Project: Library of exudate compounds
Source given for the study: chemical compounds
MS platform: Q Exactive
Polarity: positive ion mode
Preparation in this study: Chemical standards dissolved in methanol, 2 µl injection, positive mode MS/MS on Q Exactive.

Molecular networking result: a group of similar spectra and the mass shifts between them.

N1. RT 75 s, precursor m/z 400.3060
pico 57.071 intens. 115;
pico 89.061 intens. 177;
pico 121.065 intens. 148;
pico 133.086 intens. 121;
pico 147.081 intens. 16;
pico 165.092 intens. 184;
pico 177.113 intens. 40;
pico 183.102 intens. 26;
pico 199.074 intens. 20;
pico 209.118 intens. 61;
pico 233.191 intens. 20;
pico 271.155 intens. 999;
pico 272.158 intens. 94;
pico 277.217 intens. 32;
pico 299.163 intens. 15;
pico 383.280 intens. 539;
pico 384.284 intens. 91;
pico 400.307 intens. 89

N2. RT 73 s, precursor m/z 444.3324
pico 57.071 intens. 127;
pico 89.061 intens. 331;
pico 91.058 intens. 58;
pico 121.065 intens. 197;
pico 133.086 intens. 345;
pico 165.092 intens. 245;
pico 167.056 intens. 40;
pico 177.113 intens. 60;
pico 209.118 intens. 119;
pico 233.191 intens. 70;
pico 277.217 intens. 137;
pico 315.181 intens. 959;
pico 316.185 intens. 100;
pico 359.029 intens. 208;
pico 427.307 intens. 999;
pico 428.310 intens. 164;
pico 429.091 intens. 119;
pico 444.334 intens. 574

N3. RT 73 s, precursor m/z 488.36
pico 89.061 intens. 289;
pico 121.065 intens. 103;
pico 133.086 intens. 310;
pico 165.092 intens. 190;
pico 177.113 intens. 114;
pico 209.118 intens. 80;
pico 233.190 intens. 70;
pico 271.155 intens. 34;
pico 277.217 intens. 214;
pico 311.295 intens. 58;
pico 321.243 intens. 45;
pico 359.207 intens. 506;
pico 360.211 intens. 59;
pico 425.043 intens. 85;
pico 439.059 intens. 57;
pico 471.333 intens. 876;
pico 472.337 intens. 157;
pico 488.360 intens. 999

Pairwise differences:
N2 - N1: 44.026 (+C2H4O)
N3 - N1: 88.054 (+C4H8O2)

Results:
N1: [M+NH4]+ of C22H38O5. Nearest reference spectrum misoprostol, CCCCC(C)(O)CC=CC1C(O)CC(=O)C1CCCCCCC(=O)OC; the fit is partial, so an isomer is as likely. The isomer Unoprostone (CCCCCCCC(=O)CCC1C(O)CC(O)C1CC=CCCCC(=O)O) fits about as well. Class: Fatty Acyls.
N2: analog of N1 with +C2H4O: C24H42O6 as [M+NH4]+ (level 3).
N3: Propagated from N1 (+C4H8O2): C26H46O7 as [M+NH4]+.
